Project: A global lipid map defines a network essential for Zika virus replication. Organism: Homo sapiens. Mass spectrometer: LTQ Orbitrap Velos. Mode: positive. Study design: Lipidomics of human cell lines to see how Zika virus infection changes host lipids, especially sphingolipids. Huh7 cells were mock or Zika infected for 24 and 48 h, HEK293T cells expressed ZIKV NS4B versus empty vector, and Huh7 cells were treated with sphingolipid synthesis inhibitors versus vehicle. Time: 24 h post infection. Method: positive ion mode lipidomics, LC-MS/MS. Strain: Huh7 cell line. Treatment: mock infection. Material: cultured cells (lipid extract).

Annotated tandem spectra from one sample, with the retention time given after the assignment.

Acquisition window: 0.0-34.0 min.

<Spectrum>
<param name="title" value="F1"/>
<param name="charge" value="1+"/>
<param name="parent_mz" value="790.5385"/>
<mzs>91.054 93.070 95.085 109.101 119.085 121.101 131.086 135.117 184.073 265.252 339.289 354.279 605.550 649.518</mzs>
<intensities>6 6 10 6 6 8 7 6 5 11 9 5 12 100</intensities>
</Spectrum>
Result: The ion is C45H77NO8P+. Likely class: Glycerophospholipids. Estimated probability 1.00. Eluted at 18.9 min.
Peak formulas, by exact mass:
  91.054 C7H7+
  93.070 C7H9+
  95.085 C7H11+
  109.101 C8H13+
  119.085 C9H11+
  121.101 C9H13+
  131.086 C10H11+
  135.117 C10H15+
  184.073 C5H15NO4P+
  265.252 C18H33O+
  339.289 C21H39O3+
  354.279 C24H36NO+
  605.550 C39H73O4+
  649.518 C43H69O4+

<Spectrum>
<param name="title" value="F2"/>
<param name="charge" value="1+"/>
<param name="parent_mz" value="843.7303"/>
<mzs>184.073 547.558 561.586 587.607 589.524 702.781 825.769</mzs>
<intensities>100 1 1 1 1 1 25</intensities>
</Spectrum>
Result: Level 3: SM 44:1;O2 | C49H99N2O6P | [M+H]+. Eluted at 25.1 min.
Peak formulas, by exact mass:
  184.073 C5H15NO4P+

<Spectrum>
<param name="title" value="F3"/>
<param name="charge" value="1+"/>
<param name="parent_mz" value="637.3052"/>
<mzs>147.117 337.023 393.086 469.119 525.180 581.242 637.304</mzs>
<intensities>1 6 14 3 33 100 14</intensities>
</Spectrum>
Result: Ion C29H49O15+; neutral C29H48O15, RDBE 6; structure open. Eluted at 8.7 min.
Peak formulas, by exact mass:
  337.023 C7H13O15+
  393.086 C11H21O15+
  525.180 C21H33O15+
  581.242 C25H41O15+
  637.304 precursor

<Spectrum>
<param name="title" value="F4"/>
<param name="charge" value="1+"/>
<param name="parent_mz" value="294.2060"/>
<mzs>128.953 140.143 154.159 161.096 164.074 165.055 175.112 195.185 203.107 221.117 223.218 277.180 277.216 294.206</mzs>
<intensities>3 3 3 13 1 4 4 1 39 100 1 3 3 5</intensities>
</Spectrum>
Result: C17H28NO3+; most likely C17H24O3 as [M+NH4]+. No structure assigned. Likely class: Benzene and substituted derivatives. Estimated probability 0.81. Eluted at 5.3 min.
Peak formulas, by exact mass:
  161.096 C11H13O+
  175.112 C12H15O+
  221.117 C13H17O3+
  294.206 precursor

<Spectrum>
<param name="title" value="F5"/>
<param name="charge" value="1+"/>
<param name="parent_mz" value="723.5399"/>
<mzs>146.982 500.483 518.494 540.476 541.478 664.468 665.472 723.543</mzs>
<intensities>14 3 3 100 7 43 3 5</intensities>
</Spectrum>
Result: [M+Na]+ of SM 34:2;O2, C39H77N2O6P. Estimated probability 0.97. Eluted at 16.2 min.
Peak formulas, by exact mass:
  146.982 C2H5NaO4P+
  664.468 C36H68NNaO6P+
  723.543 precursor

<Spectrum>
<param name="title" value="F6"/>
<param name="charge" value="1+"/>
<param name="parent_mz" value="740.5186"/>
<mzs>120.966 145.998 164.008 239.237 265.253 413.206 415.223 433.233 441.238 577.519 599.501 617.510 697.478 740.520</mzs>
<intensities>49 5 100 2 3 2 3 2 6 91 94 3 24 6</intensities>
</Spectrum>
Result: C39H76NNaO8P+; most likely C39H76NO8P as [M+Na]+. No structure assigned. Likely class: Glycerophospholipids. Estimated probability 0.92. Eluted at 20.8 min.
Peak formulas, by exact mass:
  145.998 C2H6NNaO3P+
  164.008 C2H8NNaO4P+
  441.238 C21H39NaO6P+
  577.519 C37H69O4+
  599.501 C37H68NaO4+
  697.478 C37H71NaO8P+
  740.520 precursor

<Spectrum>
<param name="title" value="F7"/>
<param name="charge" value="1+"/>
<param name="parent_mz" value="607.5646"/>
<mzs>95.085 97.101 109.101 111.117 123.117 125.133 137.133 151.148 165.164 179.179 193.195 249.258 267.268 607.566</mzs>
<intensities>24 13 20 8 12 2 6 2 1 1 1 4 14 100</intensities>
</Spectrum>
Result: The ion is C39H75O4+. Likely class: Glycerolipids. Estimated probability 1.00. Eluted at 24.9 min.
Peak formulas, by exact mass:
  95.085 C7H11+
  97.101 C7H13+
  109.101 C8H13+
  111.117 C8H15+
  123.117 C9H15+
  125.133 C9H17+
  137.133 C10H17+
  151.148 C11H19+
  165.164 C12H21+
  249.258 C18H33+
  267.268 C18H35O+
  607.566 precursor

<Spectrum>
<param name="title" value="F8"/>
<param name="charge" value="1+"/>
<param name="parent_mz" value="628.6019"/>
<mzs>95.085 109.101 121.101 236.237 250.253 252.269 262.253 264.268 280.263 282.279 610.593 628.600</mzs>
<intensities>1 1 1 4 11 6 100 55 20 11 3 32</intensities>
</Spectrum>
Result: The ion is C42H78NO2+. Likely class: Sphingolipids. Estimated probability 0.99. Eluted at 23.6 min.
Peak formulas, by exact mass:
  236.237 C16H30N+
  250.253 C17H32N+
  252.269 C17H34N+
  262.253 C18H32N+
  264.268 C18H34N+
  280.263 C18H34NO+
  282.279 C18H36NO+
  628.600 precursor

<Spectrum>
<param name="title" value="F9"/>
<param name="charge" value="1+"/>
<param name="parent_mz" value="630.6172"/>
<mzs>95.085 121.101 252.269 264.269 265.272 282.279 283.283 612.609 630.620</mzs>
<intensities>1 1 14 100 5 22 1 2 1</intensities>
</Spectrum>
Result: Fragments are those of a ceramide. Mass fits Cer 18:1;O2/24:1, C42H81NO3, as [M+H-H2O]+. Double-bond positions are not determined. Eluted at 24.3 min.
Peak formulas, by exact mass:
  252.269 C17H34N+
  264.269 C18H34N+
  282.279 C18H36NO+
  630.620 precursor

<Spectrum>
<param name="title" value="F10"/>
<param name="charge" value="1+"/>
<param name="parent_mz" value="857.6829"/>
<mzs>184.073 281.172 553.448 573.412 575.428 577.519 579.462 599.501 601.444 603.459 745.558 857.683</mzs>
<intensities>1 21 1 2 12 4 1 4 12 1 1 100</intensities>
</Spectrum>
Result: C51H94NaO8+; most likely C51H94O8 as [M+Na]+. No structure assigned. Likely class: Glycerolipids. Estimated probability 0.97. Eluted at 25.6 min.
Peak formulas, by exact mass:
  281.172 C14H26NaO4+
  553.448 C33H61O6+
  573.412 C33H58NaO6+
  577.519 C37H69O4+
  579.462 C35H63O6+
  601.444 C35H62NaO6+
  603.459 C35H64NaO6+
  745.558 C43H78NaO8+
  857.683 precursor

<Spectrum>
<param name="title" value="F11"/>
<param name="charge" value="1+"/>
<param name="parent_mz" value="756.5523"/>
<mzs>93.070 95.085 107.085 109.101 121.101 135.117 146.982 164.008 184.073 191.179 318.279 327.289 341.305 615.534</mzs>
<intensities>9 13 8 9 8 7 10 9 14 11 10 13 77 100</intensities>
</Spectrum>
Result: The ion is C42H79NO8P+. Likely class: Glycerophospholipids. Estimated probability 1.00. Eluted at 21.5 min.
Peak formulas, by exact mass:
  93.070 C7H9+
  95.085 C7H11+
  107.085 C8H11+
  109.101 C8H13+
  121.101 C9H13+
  135.117 C10H15+
  184.073 C5H15NO4P+
  191.179 C14H23+
  318.279 C21H36NO+
  327.289 C20H39O3+
  341.305 C21H41O3+
  615.534 C40H71O4+

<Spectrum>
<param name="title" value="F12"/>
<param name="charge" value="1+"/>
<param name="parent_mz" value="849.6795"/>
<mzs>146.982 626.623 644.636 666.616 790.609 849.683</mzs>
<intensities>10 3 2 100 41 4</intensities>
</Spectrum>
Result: [M+Na]+ of SM 43:2;O2, C48H95N2O6P. Estimated probability 0.97. Eluted at 23.7 min.
Peak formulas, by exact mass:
  146.982 C2H5NaO4P+
  790.609 C45H86NNaO6P+
  849.683 precursor
